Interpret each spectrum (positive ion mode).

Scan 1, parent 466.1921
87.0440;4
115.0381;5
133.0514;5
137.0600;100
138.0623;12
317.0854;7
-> C19H32NO12+; most likely C19H28O12 as [M+NH4]+. No structure assigned. tR 0.7 min.
Assigned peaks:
- 87.0440 C4H7O2+
- 115.0381 C5H7O3+
- 137.0600 C8H9O2+

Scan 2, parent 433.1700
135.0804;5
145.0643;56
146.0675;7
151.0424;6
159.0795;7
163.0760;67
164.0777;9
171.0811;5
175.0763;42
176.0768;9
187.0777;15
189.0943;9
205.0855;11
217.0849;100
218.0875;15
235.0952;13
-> No confident match or formula. tR 2.0 min.

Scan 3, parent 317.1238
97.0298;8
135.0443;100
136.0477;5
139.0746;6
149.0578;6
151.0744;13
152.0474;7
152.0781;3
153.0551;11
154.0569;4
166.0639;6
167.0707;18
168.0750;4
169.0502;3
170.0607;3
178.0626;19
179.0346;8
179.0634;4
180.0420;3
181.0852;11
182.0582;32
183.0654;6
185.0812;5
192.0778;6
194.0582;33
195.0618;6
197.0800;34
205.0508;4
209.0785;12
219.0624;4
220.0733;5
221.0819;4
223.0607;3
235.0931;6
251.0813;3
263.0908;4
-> C14H21O8+; most likely C14H20O8 as [M+H]+. No structure assigned. tR 3.0 min.
Assigned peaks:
- 135.0443 C8H7O2+ (C6H14O6 lost)
- 139.0746 C8H11O2+ (C6H10O6 lost)
- 153.0551 C8H9O3+ (C6H12O5 lost)
- 167.0707 C9H11O3+ (C5H10O5 lost)
- 178.0626 C10H10O3+•
- 181.0852 C10H13O3+ (C4H8O5 lost)
- 182.0582 C9H10O4+•
- 183.0654 C9H11O4+ (C5H10O4 lost)
- 185.0812 C9H13O4+ (C5H8O4 lost)
- 194.0582 C10H10O4+•
- 197.0800 C10H13O4+ (C4H8O4 lost)
- 263.0908 C14H15O5+ (3 H2O lost)

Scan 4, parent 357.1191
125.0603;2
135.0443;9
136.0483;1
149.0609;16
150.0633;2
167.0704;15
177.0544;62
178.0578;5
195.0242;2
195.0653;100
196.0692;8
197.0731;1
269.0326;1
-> Putatively Gentiopicroside (C16H20O9, [M+H]+): C=CC1C2=CCOC(=O)C2=COC1OC1OC(CO)C(O)C(O)C1O Regioisomers cannot be ruled out by MS2. tR 3.2 min.
Assigned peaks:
- 177.0544 C10H9O3+ (C6H12O6 lost)
- 195.0653 C10H11O4+ (C6H10O5 lost)

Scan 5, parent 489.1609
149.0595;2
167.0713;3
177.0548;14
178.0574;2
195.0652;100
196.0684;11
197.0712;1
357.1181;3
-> C21H29O13+; most likely C21H28O13 as [M+H]+. No structure assigned. tR 3.3 min.
Ranked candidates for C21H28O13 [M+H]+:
- 14% C=CC1C2=CCOC(=O)C2=COC1OC1OC(COC2OCC(O)C(O)C2O)C(O)C(O)C1O (in silico)
- 3% C=CC1C2=CCOC(=O)C2=COC1OC1OC(COC2OCC(O)(CO)C2O)C(O)C(O)C1O (in silico)
- 83% not listed
Assigned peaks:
- 177.0548 C10H9O3+
- 195.0652 C10H11O4+

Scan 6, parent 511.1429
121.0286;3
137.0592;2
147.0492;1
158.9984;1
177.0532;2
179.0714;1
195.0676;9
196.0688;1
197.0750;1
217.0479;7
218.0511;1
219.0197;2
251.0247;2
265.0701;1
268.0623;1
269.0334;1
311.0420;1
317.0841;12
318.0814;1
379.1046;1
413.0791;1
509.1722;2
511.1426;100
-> C21H28NaO13+; most likely C21H28O13 as [M+Na]+. No structure assigned. tR 3.3 min.
Assigned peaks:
- 121.0286 C7H5O2+
- 137.0592 C8H9O2+
- 177.0532 C8H10NaO3+
- 179.0714 C10H11O3+
- 217.0479 C10H10NaO4+
- 251.0247 C4H11O12+
- 265.0701 C13H13O6+
- 317.0841 C11H18NaO9+ (C10H10O4 lost)
- 511.1426 C21H28NaO13+ precursor

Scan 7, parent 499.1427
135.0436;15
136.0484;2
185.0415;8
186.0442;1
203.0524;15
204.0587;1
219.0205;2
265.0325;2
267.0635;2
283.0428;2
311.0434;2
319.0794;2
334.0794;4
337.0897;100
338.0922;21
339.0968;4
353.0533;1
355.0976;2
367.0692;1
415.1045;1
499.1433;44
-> C20H28NaO13+; most likely C20H28O13 as [M+Na]+. No structure assigned. tR 3.4 min.
Ranked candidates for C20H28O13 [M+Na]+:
- 16% COc1ccc(C(=O)OCC2OC(OC3(CO)OC(CO)C(O)C3O)C(O)C(O)C2O)cc1 (in silico)
- 4% COc1ccc(C(=O)OC2C(O)C(CO)OC2(CO)OC2OC(CO)C(O)C(O)C2O)cc1
- 80% not listed
Assigned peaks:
- 135.0436 C8H7O2+
- 185.0415 C6H10NaO5+
- 203.0524 C6H12NaO6+
- 337.0897 C14H18NaO8+ (C6H10O5 lost)
- 499.1433 C20H28NaO13+ precursor

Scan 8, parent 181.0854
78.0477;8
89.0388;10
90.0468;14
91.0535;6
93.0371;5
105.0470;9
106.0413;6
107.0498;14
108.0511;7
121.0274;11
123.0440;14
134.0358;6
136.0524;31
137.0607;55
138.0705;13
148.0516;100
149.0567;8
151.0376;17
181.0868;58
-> The ion is C10H13O3+. tR 3.5 min.
Ranked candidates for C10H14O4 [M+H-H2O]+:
- 16% 3,4,5-Trimethoxybenzyl alcohol, COc1cc(CO)cc(OC)c1OC
- 84% not listed
Assigned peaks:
- 89.0388 C7H5+ (C3H8O3 lost)
- 90.0468 C7H6+•
- 91.0535 C7H7+ (C3H6O3 lost)
- 107.0498 C7H7O+ (C3H6O2 lost)
- 123.0440 C7H7O2+ (C3H6O lost)
- 136.0524 C8H8O2+•
- 137.0607 C8H9O2+ (C2H4O lost)
- 148.0516 C9H8O2+•
- 181.0868 C10H13O3+ precursor

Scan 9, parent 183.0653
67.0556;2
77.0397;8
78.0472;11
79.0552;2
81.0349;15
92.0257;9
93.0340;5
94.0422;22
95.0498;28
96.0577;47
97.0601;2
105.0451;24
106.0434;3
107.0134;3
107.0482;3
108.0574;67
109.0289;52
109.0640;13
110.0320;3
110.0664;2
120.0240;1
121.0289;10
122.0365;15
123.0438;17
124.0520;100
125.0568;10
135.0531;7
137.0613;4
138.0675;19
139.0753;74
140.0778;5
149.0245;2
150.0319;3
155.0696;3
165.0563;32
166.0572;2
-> The ion is C9H11O4+. tR 3.6 min.
Assigned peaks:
- 78.0472 C6H6+•
- 93.0340 C6H5O+ (C3H6O3 lost)
- 94.0422 C6H6O+•
- 95.0498 C6H7O+ (C3H4O3 lost)
- 108.0574 C7H8O+•
- 109.0289 C6H5O2+ (C3H6O2 lost)
- 109.0640 C7H9O+ (C2H2O3 lost)
- 121.0289 C7H5O2+ (C2H6O2 lost)
- 122.0365 C7H6O2+•
- 123.0438 C7H7O2+ (C2H4O2 lost)
- 124.0520 C7H8O2+•
- 138.0675 C8H10O2+•
- 139.0753 C8H11O2+ (CO2 lost)

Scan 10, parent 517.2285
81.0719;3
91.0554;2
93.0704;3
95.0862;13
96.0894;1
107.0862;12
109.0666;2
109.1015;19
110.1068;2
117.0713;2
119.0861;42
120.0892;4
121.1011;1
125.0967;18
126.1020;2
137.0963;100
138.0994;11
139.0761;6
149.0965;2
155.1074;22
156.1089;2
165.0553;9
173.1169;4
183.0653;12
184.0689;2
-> The ion is C24H37O12+. Class: Tannins. tR 3.7 min.
Assigned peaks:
- 95.0862 C7H11+
- 107.0862 C8H11+
- 109.1015 C8H13+
- 119.0861 C9H11+
- 125.0967 C8H13O+
- 137.0963 C9H13O+
- 139.0761 C8H11O2+
- 155.1074 C9H15O2+
- 165.0553 C9H9O3+
- 183.0653 C9H11O4+

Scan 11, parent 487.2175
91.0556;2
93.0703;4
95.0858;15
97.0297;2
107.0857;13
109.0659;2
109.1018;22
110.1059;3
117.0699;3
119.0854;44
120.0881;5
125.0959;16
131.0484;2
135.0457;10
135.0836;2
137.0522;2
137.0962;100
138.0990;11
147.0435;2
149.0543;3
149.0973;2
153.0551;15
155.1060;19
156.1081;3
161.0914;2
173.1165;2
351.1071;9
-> The ion is C23H35O11+. tR 3.8 min.
Assigned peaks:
- 95.0858 C7H11+
- 107.0857 C8H11+
- 109.1018 C8H13+
- 119.0854 C9H11+
- 125.0959 C8H13O+
- 137.0962 C9H13O+
- 153.0551 C8H9O3+
- 155.1060 C9H15O2+

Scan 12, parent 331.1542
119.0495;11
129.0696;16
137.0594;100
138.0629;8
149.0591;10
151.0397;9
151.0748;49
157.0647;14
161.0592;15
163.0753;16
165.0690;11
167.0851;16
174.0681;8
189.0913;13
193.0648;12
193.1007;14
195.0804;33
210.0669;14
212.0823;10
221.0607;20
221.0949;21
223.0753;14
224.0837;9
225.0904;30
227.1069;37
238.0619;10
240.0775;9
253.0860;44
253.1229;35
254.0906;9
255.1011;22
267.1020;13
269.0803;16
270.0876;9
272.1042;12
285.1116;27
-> C19H23O5+; most likely C19H22O5 as [M+H]+. No structure assigned. tR 3.8 min.
Assigned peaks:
- 119.0495 C8H7O+
- 129.0696 C10H9+
- 137.0594 C8H9O2+ (C11H14O3 lost)
- 149.0591 C9H9O2+ (C10H14O3 lost)
- 151.0397 C8H7O3+ (C11H16O2 lost)
- 151.0748 C9H11O2+ (C10H12O3 lost)
- 157.0647 C11H9O+ (C8H14O4 lost)
- 161.0592 C10H9O2+ (C9H14O3 lost)
- 163.0753 C10H11O2+ (C9H12O3 lost)
- 167.0851 C13H11+ (C6H12O5 lost)
- 189.0913 C12H13O2+ (C7H10O3 lost)
- 193.1007 C15H13+ (C4H10O5 lost)
- 195.0804 C14H11O+ (C5H12O4 lost)
- 210.0669 C14H10O2+•
- 225.0904 C15H13O2+ (C4H10O3 lost)
- 227.1069 C15H15O2+ (C4H8O3 lost)
- 253.0860 C16H13O3+ (C3H10O2 lost)
- 253.1229 C17H17O2+ (C2H6O3 lost)
- 255.1011 C16H15O3+ (C3H8O2 lost)
- 267.1020 C17H15O3+ (C2H8O2 lost)
- 269.0803 C16H13O4+ (C3H10O lost)
- 272.1042 C16H16O4+•
- 285.1116 C17H17O4+ (C2H6O lost)

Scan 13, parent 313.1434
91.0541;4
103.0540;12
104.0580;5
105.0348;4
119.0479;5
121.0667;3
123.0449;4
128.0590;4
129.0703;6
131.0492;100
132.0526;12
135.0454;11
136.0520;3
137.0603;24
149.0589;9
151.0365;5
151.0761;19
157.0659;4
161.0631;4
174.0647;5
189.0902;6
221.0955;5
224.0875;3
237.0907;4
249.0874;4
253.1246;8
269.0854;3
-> The ion is C19H21O4+. tR 3.8 min.
Ranked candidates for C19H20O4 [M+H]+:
- 18% COc1cc(C=CCC=Cc2ccc(O)c(OC)c2)ccc1O
- 82% not listed
Assigned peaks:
- 91.0541 C7H7+
- 103.0540 C8H7+
- 129.0703 C10H9+ (C9H12O4 lost)
- 131.0492 C9H7O+ (C10H14O3 lost)
- 137.0603 C8H9O2+ (C11H12O2 lost)
- 149.0589 C9H9O2+ (C10H12O2 lost)
- 151.0761 C9H11O2+ (C10H10O2 lost)
- 157.0659 C11H9O+ (C8H12O3 lost)
- 189.0902 C12H13O2+ (C7H8O2 lost)
- 221.0955 C16H13O+ (C3H8O3 lost)

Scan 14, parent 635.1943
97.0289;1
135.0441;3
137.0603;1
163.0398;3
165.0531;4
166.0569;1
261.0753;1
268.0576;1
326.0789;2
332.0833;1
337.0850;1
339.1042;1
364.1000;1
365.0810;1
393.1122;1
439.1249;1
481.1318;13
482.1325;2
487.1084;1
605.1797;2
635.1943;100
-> C28H36NaO15+; most likely C28H36O15 as [M+Na]+. No structure assigned. tR 4.0 min.
Assigned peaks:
- 97.0289 C5H5O2+
- 135.0441 C8H7O2+
- 137.0603 C8H9O2+
- 163.0398 C9H7O3+
- 165.0531 C7H10NaO3+
- 261.0753 C14H13O5+
- 326.0789 C18H14O6+•
- 339.1042 C14H20NaO8+
- 439.1249 C20H23O11+ (C8H13NaO4 lost)
- 481.1318 C20H26NaO12+ (C8H10O3 lost)
- 487.1084 C20H23O14+ (C8H13NaO lost)
- 635.1943 C28H36NaO15+ precursor

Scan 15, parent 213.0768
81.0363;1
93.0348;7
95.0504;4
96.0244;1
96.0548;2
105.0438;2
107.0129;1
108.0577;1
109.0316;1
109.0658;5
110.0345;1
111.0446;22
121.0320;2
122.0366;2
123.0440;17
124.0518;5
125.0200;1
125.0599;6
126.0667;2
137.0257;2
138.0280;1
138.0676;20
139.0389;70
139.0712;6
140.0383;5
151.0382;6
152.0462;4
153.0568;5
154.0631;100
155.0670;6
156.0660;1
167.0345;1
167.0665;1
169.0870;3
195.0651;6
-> C10H12O5, seen as [M+H]+. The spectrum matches 3,4,5-Trimethoxybenzoic acid, COc1cc(C(=O)O)cc(OC)c1OC (MSI level 2). tR 4.0 min.
Assigned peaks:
- 109.0658 C7H9O+ (C3H4O4 lost)
- 111.0446 C6H7O2+ (C4H6O3 lost)
- 123.0440 C7H7O2+ (C3H6O3 lost)
- 125.0599 C7H9O2+ (C3H4O3 lost)
- 138.0676 C8H10O2+•
- 139.0389 C7H7O3+ (C3H6O2 lost)
- 151.0382 C8H7O3+ (C2H6O2 lost)
- 154.0631 C8H10O3+•
- 169.0870 C9H13O3+ (CO2 lost)
- 195.0651 C10H11O4+ (H2O lost)

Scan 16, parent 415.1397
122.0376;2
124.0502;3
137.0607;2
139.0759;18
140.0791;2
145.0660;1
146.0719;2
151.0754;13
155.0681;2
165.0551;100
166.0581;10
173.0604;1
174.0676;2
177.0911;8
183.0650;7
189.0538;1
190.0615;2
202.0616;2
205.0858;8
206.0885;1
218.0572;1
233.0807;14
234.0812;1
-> The ion is C22H23O8+. tR 4.3 min.
Assigned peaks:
- 139.0759 C8H11O2+
- 151.0754 C9H11O2+
- 165.0551 C9H9O3+
- 177.0911 C11H13O2+
- 183.0650 C9H11O4+
- 205.0858 C12H13O3+
- 233.0807 C13H13O4+ (C9H10O4 lost)

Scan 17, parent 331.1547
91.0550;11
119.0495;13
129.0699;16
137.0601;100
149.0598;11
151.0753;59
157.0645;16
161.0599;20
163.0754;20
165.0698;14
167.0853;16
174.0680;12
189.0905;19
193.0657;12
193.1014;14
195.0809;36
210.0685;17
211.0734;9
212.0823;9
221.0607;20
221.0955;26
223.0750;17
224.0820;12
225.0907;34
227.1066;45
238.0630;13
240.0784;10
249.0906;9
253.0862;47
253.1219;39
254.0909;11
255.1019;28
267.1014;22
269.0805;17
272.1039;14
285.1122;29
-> The ion is C19H23O5+. tR 4.4 min.
Assigned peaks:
- 91.0550 C7H7+
- 119.0495 C8H7O+
- 129.0699 C10H9+
- 137.0601 C8H9O2+ (C11H14O3 lost)
- 149.0598 C9H9O2+ (C10H14O3 lost)
- 151.0753 C9H11O2+ (C10H12O3 lost)
- 157.0645 C11H9O+ (C8H14O4 lost)
- 161.0599 C10H9O2+ (C9H14O3 lost)
- 163.0754 C10H11O2+ (C9H12O3 lost)
- 165.0698 C13H9+ (C6H14O5 lost)
- 167.0853 C13H11+ (C6H12O5 lost)
- 174.0680 C11H10O2+•
- 189.0905 C12H13O2+ (C7H10O3 lost)
- 193.1014 C15H13+ (C4H10O5 lost)
- 195.0809 C14H11O+ (C5H12O4 lost)
- 210.0685 C14H10O2+•
- 221.0955 C16H13O+ (C3H10O4 lost)
- 225.0907 C15H13O2+ (C4H10O3 lost)
- 227.1066 C15H15O2+ (C4H8O3 lost)
- 249.0906 C17H13O2+ (C2H10O3 lost)
- 253.0862 C16H13O3+ (C3H10O2 lost)
- 253.1219 C17H17O2+ (C2H6O3 lost)
- 255.1019 C16H15O3+ (C3H8O2 lost)
- 267.1014 C17H15O3+ (C2H8O2 lost)
- 269.0805 C16H13O4+ (C3H10O lost)
- 272.1039 C16H16O4+•
- 285.1122 C17H17O4+ (C2H6O lost)

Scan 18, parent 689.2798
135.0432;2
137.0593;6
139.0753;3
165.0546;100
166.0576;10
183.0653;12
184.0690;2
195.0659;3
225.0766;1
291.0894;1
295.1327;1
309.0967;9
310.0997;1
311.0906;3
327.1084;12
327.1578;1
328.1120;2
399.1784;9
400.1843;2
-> C35H45O14+; most likely C35H44O14 as [M+H]+. No structure assigned. tR 4.6 min.
Ranked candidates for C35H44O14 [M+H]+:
- 18% COc1cc(CC(CO)C(CO)Cc2ccc(OC3OC(COC(=O)c4ccc(OC)c(OC)c4)C(O)C(O)C3O)c(OC)c2)ccc1O
- 82% not listed
Assigned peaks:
- 137.0593 C8H9O2+
- 165.0546 C9H9O3+
- 183.0653 C9H11O4+
- 309.0967 C15H17O7+
- 327.1084 C15H19O8+

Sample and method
Source given for the study: food fermentation metagenome
Instrument: maXis
Extract: ethanol
Method: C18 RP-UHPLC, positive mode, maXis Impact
Title: GFOP - Food - Plate6 chocolate tea egg
